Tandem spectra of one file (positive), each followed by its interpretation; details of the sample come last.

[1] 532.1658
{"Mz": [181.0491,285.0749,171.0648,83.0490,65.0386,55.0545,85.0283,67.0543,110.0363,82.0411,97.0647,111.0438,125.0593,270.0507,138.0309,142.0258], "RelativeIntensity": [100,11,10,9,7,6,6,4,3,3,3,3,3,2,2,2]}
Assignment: Likely formula C22H26O14 ([M+NH4]+, ion C22H30NO14+). CE 27.5.
Assigned peaks: 285.0749 C16H13O5+; 181.0491 C9H9O4+; 171.0648 C8H11O4+; 85.0283 C4H5O2+; 83.0490 C5H7O+; 65.0386 C5H5+; 55.0545 C4H7+

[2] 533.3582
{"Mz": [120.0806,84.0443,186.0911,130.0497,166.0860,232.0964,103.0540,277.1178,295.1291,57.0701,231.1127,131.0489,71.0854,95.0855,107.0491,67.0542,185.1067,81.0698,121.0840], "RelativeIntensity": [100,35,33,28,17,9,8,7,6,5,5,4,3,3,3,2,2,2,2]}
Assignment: The ion is C30H49N2O6+. CE 27.5.
Assigned peaks: 295.1291 C14H19N2O5+; 277.1178 C14H17N2O4+; 232.0964 C13H14NO3+; 231.1127 C13H15N2O2+; 186.0911 C12H12NO+; 166.0860 C9H12NO2+; 131.0489 C9H7O+; 130.0497 C5H8NO3+; 120.0806 C8H10N+; 103.0540 C8H7+; 84.0443 C4H6NO+; 57.0701 C4H9+

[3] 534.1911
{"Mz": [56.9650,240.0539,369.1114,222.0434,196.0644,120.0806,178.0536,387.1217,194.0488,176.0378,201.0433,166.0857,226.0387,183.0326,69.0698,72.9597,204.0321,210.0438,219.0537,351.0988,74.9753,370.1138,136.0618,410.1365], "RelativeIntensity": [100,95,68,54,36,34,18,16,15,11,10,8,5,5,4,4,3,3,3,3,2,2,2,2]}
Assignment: Unassigned. CE 27.5.

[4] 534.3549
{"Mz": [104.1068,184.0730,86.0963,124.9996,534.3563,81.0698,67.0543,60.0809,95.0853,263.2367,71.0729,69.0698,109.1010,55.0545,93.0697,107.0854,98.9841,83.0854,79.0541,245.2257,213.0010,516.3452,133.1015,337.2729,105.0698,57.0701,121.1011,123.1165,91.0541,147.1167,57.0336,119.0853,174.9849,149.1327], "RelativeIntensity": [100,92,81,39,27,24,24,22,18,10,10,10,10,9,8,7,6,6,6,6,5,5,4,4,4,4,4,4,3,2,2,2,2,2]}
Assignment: LPC 19:2, C27H52NO7P, [M+H]+; lysophosphatidylcholine by its class-specific fragments. CE 27.5.
Assigned peaks: 534.3563 C27H53NO7P+ precursor; 516.3452 C27H51NO6P+; 337.2729 C21H37O3+; 263.2367 C18H31O+; 245.2257 C18H29+; 184.0730 C5H15NO4P+; 133.1015 C10H13+; 124.9996 C2H6O4P+; 123.1165 C9H15+; 121.1011 C9H13+; 109.1010 C8H13+; 107.0854 C8H11+; 105.0698 C8H9+; 104.1068 C5H14NO+; 98.9841 H4O4P+; 95.0853 C7H11+; 93.0697 C7H9+; 86.0963 C5H12N+; 83.0854 C6H11+; 81.0698 C6H9+; 79.0541 C6H7+; 69.0698 C5H9+; 67.0543 C5H7+; 60.0809 C3H10N+; 57.0701 C4H9+; 55.0545 C4H7+

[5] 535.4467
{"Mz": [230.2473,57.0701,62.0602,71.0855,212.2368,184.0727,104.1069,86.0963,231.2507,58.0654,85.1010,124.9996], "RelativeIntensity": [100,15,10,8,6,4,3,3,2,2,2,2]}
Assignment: Best ion formula, uncertain: C32H59N2O4+. CE 27.5.
Assigned peaks: 230.2473 C14H32NO+; 212.2368 C14H30N+; 71.0855 C5H11+; 62.0602 C2H8NO+; 57.0701 C4H9+

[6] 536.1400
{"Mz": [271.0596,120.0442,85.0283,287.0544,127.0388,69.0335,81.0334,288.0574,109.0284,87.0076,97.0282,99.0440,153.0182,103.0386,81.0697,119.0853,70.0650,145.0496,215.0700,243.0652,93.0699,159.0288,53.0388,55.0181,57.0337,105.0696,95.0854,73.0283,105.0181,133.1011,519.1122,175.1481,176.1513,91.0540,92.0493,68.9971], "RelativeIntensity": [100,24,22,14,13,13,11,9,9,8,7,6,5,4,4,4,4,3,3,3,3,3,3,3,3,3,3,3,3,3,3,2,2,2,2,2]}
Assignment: The ion is C24H26NO13+. CE 27.5.
Assigned peaks: 287.0544 C15H11O6+; 271.0596 C15H11O5+; 153.0182 C7H5O4+; 127.0388 C6H7O3+; 109.0284 C6H5O2+; 103.0386 C4H7O3+; 99.0440 C5H7O2+; 97.0282 C5H5O2+; 87.0076 C3H3O3+; 85.0283 C4H5O2+; 81.0334 C5H5O+; 69.0335 C4H5O+

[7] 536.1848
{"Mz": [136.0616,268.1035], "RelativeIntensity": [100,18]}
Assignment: Unassigned. CE 27.5.

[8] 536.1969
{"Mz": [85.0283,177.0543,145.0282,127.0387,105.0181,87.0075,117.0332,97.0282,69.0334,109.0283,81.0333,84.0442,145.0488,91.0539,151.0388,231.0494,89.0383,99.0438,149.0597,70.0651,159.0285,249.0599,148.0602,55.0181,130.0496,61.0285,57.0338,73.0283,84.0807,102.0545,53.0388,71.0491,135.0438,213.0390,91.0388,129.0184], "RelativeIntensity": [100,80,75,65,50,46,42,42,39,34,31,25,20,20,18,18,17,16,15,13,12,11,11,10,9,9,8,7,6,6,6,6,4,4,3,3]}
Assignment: The ion is C22H34NO14+. CE 27.5.
Assigned peaks: 249.0599 C9H13O8+; 231.0494 C9H11O7+; 177.0543 C10H9O3+; 159.0285 C6H7O5+; 151.0388 C8H7O3+; 149.0597 C9H9O2+; 145.0488 C6H9O4+; 145.0282 C9H5O2+; 135.0438 C8H7O2+; 127.0387 C6H7O3+; 117.0332 C8H5O+; 109.0283 C6H5O2+; 105.0181 C3H5O4+; 99.0438 C5H7O2+; 97.0282 C5H5O2+; 91.0539 C7H7+; 89.0383 C7H5+; 87.0075 C3H3O3+; 85.0283 C4H5O2+; 81.0333 C5H5O+; 73.0283 C3H5O2+; 71.0491 C4H7O+; 69.0334 C4H5O+; 61.0285 C2H5O2+; 57.0338 C3H5O+; 55.0181 C3H3O+; 53.0388 C4H5+

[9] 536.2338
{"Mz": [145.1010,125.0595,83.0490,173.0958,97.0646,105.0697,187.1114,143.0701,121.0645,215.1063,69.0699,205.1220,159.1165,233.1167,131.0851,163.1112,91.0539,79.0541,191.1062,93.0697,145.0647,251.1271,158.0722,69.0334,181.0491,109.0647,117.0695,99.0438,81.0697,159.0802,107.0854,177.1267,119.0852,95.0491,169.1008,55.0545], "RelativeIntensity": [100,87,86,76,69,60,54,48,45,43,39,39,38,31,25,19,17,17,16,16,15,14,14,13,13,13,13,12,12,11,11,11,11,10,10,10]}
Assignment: Likely formula C23H34O13 ([M+NH4]+, ion C23H38NO13+). CE 27.5.
Assigned peaks: 251.1271 C14H19O4+; 233.1167 C14H17O3+; 215.1063 C14H15O2+; 205.1220 C13H17O2+; 191.1062 C12H15O2+; 187.1114 C13H15O+; 181.0491 C9H9O4+; 177.1267 C12H17O+; 173.0958 C12H13O+; 169.1008 C13H13+; 163.1112 C11H15O+; 159.1165 C12H15+; 159.0802 C11H11O+; 158.0722 C11H10O+•; 145.1010 C11H13+; 145.0647 C10H9O+; 143.0701 C7H11O3+; 131.0851 C10H11+; 125.0595 C7H9O2+; 121.0645 C8H9O+; 119.0852 C9H11+; 117.0695 C9H9+; 109.0647 C7H9O+; 107.0854 C8H11+; 105.0697 C8H9+; 99.0438 C5H7O2+; 97.0646 C6H9O+; 95.0491 C6H7O+; 93.0697 C7H9+; 91.0539 C7H7+; 83.0490 C5H7O+; 81.0697 C6H9+; 79.0541 C6H7+; 69.0699 C5H9+; 69.0334 C4H5O+; 55.0545 C4H7+

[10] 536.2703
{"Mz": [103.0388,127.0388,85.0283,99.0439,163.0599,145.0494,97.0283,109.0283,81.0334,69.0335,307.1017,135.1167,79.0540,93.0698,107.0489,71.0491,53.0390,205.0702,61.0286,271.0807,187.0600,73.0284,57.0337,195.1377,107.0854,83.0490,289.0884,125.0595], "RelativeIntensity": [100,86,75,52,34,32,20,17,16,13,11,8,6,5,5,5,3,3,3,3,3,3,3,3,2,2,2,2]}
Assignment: Likely formula C24H38O12 ([M+NH4]+, ion C24H42NO12+). CE 27.5.
Assigned peaks: 307.1017 C12H19O9+; 163.0599 C6H11O5+; 145.0494 C6H9O4+; 135.1167 C10H15+; 127.0388 C6H7O3+; 109.0283 C6H5O2+; 107.0489 C7H7O+; 103.0388 C4H7O3+; 99.0439 C5H7O2+; 97.0283 C5H5O2+; 93.0698 C7H9+; 85.0283 C4H5O2+; 81.0334 C5H5O+; 79.0540 C6H7+; 71.0491 C4H7O+; 69.0335 C4H5O+

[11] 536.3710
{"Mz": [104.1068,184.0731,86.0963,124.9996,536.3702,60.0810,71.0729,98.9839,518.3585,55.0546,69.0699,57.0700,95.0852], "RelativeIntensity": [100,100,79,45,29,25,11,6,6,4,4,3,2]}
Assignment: LPC 19:1, C27H54NO7P, [M+H]+; lysophosphatidylcholine by its class-specific fragments. Double-bond position and branching are not determined. CE 27.5.
Assigned peaks: 536.3702 C27H55NO7P+ precursor; 518.3585 C27H53NO6P+; 184.0731 C5H15NO4P+; 124.9996 C2H6O4P+; 104.1068 C5H14NO+; 98.9839 H4O4P+; 86.0963 C5H12N+; 60.0810 C3H10N+

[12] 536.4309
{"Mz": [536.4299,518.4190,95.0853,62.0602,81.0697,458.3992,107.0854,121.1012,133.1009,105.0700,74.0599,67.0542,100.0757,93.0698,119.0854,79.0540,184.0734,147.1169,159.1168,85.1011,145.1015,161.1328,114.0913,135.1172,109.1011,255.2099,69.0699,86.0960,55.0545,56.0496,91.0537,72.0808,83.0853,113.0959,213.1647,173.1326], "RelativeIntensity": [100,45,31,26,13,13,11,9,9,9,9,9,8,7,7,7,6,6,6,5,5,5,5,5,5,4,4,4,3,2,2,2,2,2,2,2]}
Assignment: The ion is C32H58NO5+. CE 27.5.
Assigned peaks: 536.4299 C32H58NO5+ precursor; 518.4190 C32H56NO4+; 458.3992 C30H52NO2+; 255.2099 C19H27+; 184.0734 C9H12O4+•; 173.1326 C13H17+; 161.1328 C12H17+; 159.1168 C12H15+; 147.1169 C11H15+; 145.1015 C11H13+; 135.1172 C10H15+; 133.1009 C10H13+; 121.1012 C9H13+; 119.0854 C9H11+; 114.0913 C6H12NO+; 113.0959 C7H13O+; 109.1011 C8H13+; 107.0854 C8H11+; 105.0700 C8H9+; 100.0757 C5H10NO+; 95.0853 C7H11+; 93.0698 C7H9+; 91.0537 C7H7+; 86.0960 C5H12N+; 85.1011 C6H13+; 83.0853 C6H11+; 81.0697 C6H9+; 79.0540 C6H7+; 74.0599 C3H8NO+; 72.0808 C4H10N+; 69.0699 C5H9+; 67.0542 C5H7+; 62.0602 C2H8NO+; 56.0496 C3H6N+; 55.0545 C4H7+

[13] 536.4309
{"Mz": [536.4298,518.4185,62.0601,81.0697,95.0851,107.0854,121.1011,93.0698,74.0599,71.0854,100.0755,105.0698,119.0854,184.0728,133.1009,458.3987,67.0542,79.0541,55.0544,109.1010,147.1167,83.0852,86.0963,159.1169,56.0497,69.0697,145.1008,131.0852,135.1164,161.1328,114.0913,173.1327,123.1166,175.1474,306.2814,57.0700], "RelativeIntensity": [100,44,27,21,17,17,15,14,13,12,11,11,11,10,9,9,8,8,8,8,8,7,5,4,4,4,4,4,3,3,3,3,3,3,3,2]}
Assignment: The ion is C32H58NO5+. CE 27.5.
Assigned peaks: 536.4298 C32H58NO5+ precursor; 518.4185 C32H56NO4+; 458.3987 C30H52NO2+; 184.0728 C9H12O4+•; 175.1474 C13H19+; 173.1327 C13H17+; 161.1328 C12H17+; 159.1169 C12H15+; 147.1167 C11H15+; 145.1008 C11H13+; 135.1164 C10H15+; 133.1009 C10H13+; 131.0852 C10H11+; 123.1166 C9H15+; 121.1011 C9H13+; 119.0854 C9H11+; 114.0913 C6H12NO+; 109.1010 C8H13+; 107.0854 C8H11+; 105.0698 C8H9+; 100.0755 C5H10NO+; 95.0851 C7H11+; 93.0698 C7H9+; 86.0963 C5H12N+; 83.0852 C6H11+; 81.0697 C6H9+; 79.0541 C6H7+; 74.0599 C3H8NO+; 71.0854 C5H11+; 69.0697 C5H9+; 67.0542 C5H7+; 62.0601 C2H8NO+; 57.0700 C4H9+; 56.0497 C3H6N+; 55.0544 C4H7+

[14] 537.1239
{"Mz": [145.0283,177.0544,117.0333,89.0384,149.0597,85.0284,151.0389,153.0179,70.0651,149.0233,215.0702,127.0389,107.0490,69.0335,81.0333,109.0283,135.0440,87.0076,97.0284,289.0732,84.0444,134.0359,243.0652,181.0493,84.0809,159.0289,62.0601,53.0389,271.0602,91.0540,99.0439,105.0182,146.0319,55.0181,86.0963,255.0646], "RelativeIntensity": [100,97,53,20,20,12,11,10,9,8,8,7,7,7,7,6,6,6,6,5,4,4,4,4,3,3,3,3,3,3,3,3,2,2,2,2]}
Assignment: Best ion formula, uncertain: C24H25O14+. CE 27.5.
Assigned peaks: 215.0702 C13H11O3+; 177.0544 C10H9O3+; 153.0179 C7H5O4+; 151.0389 C8H7O3+; 149.0597 C9H9O2+; 149.0233 C8H5O3+; 145.0283 C9H5O2+; 135.0440 C8H7O2+; 127.0389 C6H7O3+; 117.0333 C8H5O+; 109.0283 C6H5O2+; 107.0490 C7H7O+; 97.0284 C5H5O2+; 89.0384 C7H5+; 87.0076 C3H3O3+; 85.0284 C4H5O2+; 81.0333 C5H5O+; 69.0335 C4H5O+

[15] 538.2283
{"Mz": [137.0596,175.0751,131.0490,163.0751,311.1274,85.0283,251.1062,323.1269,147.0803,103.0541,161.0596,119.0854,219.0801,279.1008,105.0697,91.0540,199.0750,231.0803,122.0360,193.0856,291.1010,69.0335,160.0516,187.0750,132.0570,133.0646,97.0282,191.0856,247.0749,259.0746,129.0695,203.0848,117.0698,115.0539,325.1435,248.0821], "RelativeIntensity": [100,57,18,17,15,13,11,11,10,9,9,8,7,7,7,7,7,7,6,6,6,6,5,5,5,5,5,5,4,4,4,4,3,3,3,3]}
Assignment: Formula C26H32O11, ion [M+NH4]+. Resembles Dehydrodiconiferyl alcohol 4-O-beta-D-glucopyranoside (O1c2c(OC)cc(C=CCO)cc2C(CO)C1c1ccc(OC2OC(CO)C(O)C(O)C2O)c(OC)c1) but not peak for peak; possibly an isomer. CE 27.5.
Assigned peaks: 311.1274 C19H19O4+; 291.1010 C19H15O3+; 279.1008 C18H15O3+; 259.0746 C18H11O2+; 251.1062 C17H15O2+; 247.0749 C17H11O2+; 231.0803 C17H11O+; 219.0801 C16H11O+; 203.0848 C16H11+; 199.0750 C13H11O2+; 193.0856 C11H13O3+; 191.0856 C15H11+; 187.0750 C12H11O2+; 175.0751 C11H11O2+; 161.0596 C10H9O2+; 147.0803 C10H11O+; 137.0596 C8H9O2+; 133.0646 C9H9O+; 131.0490 C9H7O+; 129.0695 C10H9+; 85.0283 C4H5O2+

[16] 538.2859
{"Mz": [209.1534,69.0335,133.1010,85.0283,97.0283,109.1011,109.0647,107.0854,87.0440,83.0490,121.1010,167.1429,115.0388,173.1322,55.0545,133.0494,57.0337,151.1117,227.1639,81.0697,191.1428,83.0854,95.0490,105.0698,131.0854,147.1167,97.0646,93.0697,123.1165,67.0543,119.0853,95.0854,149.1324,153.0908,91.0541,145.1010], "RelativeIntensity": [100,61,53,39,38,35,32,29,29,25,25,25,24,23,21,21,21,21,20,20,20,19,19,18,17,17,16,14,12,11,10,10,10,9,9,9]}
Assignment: The ion is C24H44NO12+. CE 27.5.
Assigned peaks: 227.1639 C13H23O3+; 209.1534 C13H21O2+; 191.1428 C13H19O+; 173.1322 C13H17+; 167.1429 C11H19O+; 153.0908 C9H13O2+; 151.1117 C10H15O+; 149.1324 C11H17+; 147.1167 C11H15+; 145.1010 C11H13+; 133.1010 C10H13+; 133.0494 C5H9O4+; 131.0854 C10H11+; 123.1165 C9H15+; 121.1010 C9H13+; 119.0853 C9H11+; 115.0388 C5H7O3+; 109.1011 C8H13+; 109.0647 C7H9O+; 107.0854 C8H11+; 105.0698 C8H9+; 97.0646 C6H9O+; 97.0283 C5H5O2+; 95.0854 C7H11+; 95.0490 C6H7O+; 93.0697 C7H9+; 91.0541 C7H7+; 87.0440 C4H7O2+; 85.0283 C4H5O2+; 83.0854 C6H11+; 83.0490 C5H7O+; 81.0697 C6H9+; 69.0335 C4H5O+; 67.0543 C5H7+; 57.0337 C3H5O+; 55.0545 C4H7+

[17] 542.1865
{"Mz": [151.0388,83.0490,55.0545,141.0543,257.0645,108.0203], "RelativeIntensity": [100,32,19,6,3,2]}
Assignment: Best ion formula, uncertain: C24H32NO13+. CE 27.5.
Assigned peaks: 151.0388 C8H7O3+; 141.0543 C7H9O3+; 83.0490 C5H7O+; 55.0545 C4H7+

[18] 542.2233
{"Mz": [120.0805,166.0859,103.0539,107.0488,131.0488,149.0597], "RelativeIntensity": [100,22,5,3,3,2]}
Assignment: Best ion formula, uncertain: C25H36NO12+. CE 27.5.
Assigned peaks: 166.0859 C9H12NO2+; 120.0805 C8H10N+; 103.0539 C8H7+

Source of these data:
Source given for the study: Glycine max
Acquired on: Q Exactive
Study: Reference metabolome of Glycine max, several tissues, redundant spectra removed
